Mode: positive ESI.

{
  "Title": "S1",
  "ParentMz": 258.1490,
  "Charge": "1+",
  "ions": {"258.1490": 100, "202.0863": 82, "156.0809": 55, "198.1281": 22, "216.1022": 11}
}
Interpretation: C16H20NO2+; most likely C16H19NO2 as [M+H]+. No structure assigned. Likely class: Indoles and derivatives. Confidence 0.96. Eluted at 893 s.
Peak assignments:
- 258.1490 C16H20NO2+ precursor
- 216.1022 C13H14NO2+
- 202.0863 C12H12NO2+
- 198.1281 C14H16N+
- 156.0809 C11H10N+
Possible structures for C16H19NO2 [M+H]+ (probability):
- 6-(2-methylpropoxy)-2,3,4,9-tetrahydro-1H-carbazol-1-one, CC(C)COc1ccc2[nH]c3c(c2c1)CCCC3=O 0.13
- 3-[7-(3-methylbut-2-enyl)-1H-indol-3-yl]propanoic acid, CC(C)=CCc1cccc2c(CCC(=O)O)c[nH]c12 0.12
- methyl 2-[2-(2-methylbut-3-en-2-yl)-1H-indol-3-yl]acetate, C=CC(C)(C)c1[nH]c2ccccc2c1CC(=O)OC 0.05
- other 0.70

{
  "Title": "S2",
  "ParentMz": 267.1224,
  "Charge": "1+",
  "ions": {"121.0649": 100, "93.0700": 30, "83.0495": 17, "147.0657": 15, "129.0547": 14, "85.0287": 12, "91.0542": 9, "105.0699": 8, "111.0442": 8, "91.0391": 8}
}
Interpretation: The ion is C14H19O5+. Confidence 0.99. Eluted at 792 s.
Peak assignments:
- 147.0657 C6H11O4+
- 129.0547 C6H9O3+
- 121.0649 C8H9O+
- 111.0442 C6H7O2+
- 105.0699 C8H9+
- 93.0700 C7H9+
- 91.0542 C7H7+
- 91.0391 C3H7O3+
- 85.0287 C4H5O2+
- 83.0495 C5H7O+

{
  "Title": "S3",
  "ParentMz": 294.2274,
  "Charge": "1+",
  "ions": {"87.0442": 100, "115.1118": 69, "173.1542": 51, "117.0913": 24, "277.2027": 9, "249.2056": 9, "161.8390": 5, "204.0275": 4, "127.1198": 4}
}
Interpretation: The ion is C14H32NO5+. Confidence 0.99. Eluted at 852 s.
Peak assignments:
- 277.2027 C14H29O5+
- 249.2056 C13H29O4+
- 173.1542 C10H21O2+
- 117.0913 C6H13O2+
- 115.1118 C7H15O+
- 87.0442 C4H7O2+

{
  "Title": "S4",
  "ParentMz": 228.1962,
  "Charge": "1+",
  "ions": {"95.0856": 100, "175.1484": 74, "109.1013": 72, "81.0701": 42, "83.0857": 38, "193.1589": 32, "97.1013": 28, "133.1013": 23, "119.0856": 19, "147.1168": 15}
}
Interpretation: The ion is C13H26NO2+. Likely class: Fatty Acyls. Confidence 1.00. Eluted at 743 s.
Peak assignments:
- 193.1589 C13H21O+
- 175.1484 C13H19+
- 147.1168 C11H15+
- 133.1013 C10H13+
- 119.0856 C9H11+
- 109.1013 C8H13+
- 97.1013 C7H13+
- 95.0856 C7H11+
- 83.0857 C6H11+
- 81.0701 C6H9+

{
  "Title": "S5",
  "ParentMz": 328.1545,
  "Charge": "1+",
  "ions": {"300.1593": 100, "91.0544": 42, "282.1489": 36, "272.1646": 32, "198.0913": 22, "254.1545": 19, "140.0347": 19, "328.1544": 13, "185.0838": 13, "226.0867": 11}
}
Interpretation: The ion is C19H22NO4+. Confidence 1.00. Eluted at 831 s.
Peak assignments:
- 328.1544 C19H22NO4+ precursor
- 300.1593 C18H22NO3+
- 282.1489 C18H20NO2+
- 272.1646 C17H22NO2+
- 254.1545 C17H20NO+
- 226.0867 C14H12NO2+
- 198.0913 C13H12NO+
- 185.0838 C12H11NO+•
- 140.0347 C6H6NO3+
- 91.0544 C7H7+

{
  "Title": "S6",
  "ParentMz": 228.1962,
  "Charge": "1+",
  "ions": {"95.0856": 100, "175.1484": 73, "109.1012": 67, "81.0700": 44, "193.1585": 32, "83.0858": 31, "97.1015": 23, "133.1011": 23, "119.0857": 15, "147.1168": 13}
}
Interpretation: The ion is C13H26NO2+. Likely class: Fatty Acyls. Confidence 1.00. Eluted at 754 s.
Peak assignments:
- 193.1585 C13H21O+
- 175.1484 C13H19+
- 147.1168 C11H15+
- 133.1011 C10H13+
- 119.0857 C9H11+
- 109.1012 C8H13+
- 97.1015 C7H13+
- 95.0856 C7H11+
- 83.0858 C6H11+
- 81.0700 C6H9+

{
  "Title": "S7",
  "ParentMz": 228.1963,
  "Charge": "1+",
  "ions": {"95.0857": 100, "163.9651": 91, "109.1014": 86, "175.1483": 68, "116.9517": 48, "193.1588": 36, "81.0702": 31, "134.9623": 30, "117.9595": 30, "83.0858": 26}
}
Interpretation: The ion is C13H26NO2+. Confidence 0.99. Eluted at 922 s.
Peak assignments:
- 193.1588 C13H21O+
- 175.1483 C13H19+
- 109.1014 C8H13+
- 95.0857 C7H11+
- 83.0858 C6H11+
- 81.0702 C6H9+

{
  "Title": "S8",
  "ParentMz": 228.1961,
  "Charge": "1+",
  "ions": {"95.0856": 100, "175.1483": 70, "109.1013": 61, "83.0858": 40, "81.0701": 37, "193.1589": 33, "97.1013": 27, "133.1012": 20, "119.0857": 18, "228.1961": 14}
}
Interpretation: The ion is C13H26NO2+. Likely class: Fatty Acyls. Confidence 1.00. Eluted at 916 s.
Peak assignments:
- 228.1961 C13H26NO2+ precursor
- 193.1589 C13H21O+
- 175.1483 C13H19+
- 133.1012 C10H13+
- 119.0857 C9H11+
- 109.1013 C8H13+
- 97.1013 C7H13+
- 95.0856 C7H11+
- 83.0858 C6H11+
- 81.0701 C6H9+

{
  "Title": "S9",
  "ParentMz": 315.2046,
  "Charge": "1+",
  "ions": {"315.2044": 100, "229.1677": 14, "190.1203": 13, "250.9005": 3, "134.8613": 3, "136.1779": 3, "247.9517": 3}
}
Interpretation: C17H28N2NaO2+; most likely C17H28N2O2 as [M+Na]+. No structure assigned. Confidence 0.93. Eluted at 861 s.
Peak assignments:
- 315.2044 C17H28N2NaO2+ precursor
- 229.1677 C13H22N2Na+
- 190.1203 C10H17NNaO+

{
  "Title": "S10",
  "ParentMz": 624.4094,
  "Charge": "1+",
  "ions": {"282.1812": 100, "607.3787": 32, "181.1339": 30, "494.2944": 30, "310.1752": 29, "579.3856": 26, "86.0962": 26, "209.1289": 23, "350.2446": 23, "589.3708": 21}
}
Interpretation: C30H54N7O7+; most likely C30H50N6O7 as [M+NH4]+. No structure assigned. Likely class: Carboxylic acids and derivatives. Confidence 0.91. Eluted at 780 s.
Peak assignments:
- 607.3787 C30H51N6O7+
- 589.3708 C30H49N6O6+
- 579.3856 C29H51N6O6+
- 350.2446 C19H32N3O3+
- 282.1812 C14H24N3O3+
- 209.1289 C11H17N2O2+
- 181.1339 C10H17N2O+
- 86.0962 C5H12N+
Possible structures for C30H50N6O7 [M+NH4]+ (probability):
- fusahexin, CC(C)CC1NC(=O)C(C)NC(=O)C(CC(C)C)NC(=O)C(CC(C)C)NC(=O)C2CCC3OC(C)C(NC1=O)C(=O)N32 0.23
- other 0.77

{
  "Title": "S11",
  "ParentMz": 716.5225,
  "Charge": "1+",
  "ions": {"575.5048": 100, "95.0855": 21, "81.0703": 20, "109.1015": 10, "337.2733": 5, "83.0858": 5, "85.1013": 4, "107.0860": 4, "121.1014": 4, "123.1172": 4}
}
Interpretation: Fragments are those of a phosphatidylethanolamine. Mass fits PE 34:2, C39H74NO8P, as [M+H]+. Eluted at 944 s.
Peak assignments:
- 575.5048 C37H67O4+
- 337.2733 C21H37O3+
- 121.1014 C9H13+
- 109.1015 C8H13+
- 107.0860 C8H11+
- 95.0855 C7H11+
- 85.1013 C6H13+
- 83.0858 C6H11+
- 81.0703 C6H9+

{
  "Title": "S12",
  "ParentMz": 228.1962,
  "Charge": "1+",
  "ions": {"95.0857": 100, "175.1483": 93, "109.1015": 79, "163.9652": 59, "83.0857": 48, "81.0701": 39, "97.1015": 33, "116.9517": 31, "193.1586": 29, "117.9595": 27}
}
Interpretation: The ion is C13H26NO2+. Confidence 0.99. Eluted at 911 s.
Peak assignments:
- 193.1586 C13H21O+
- 175.1483 C13H19+
- 109.1015 C8H13+
- 97.1015 C7H13+
- 95.0857 C7H11+
- 83.0857 C6H11+
- 81.0701 C6H9+

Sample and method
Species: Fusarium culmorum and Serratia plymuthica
Instrument: Q-Exactive
Preparation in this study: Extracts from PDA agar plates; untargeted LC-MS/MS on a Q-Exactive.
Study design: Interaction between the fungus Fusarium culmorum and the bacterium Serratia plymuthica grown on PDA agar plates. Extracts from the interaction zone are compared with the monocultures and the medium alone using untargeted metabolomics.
Sample metadata: treatment: co-culture interaction zone; medium: PDA agar
Study: Fusarium - Serratia Interaction
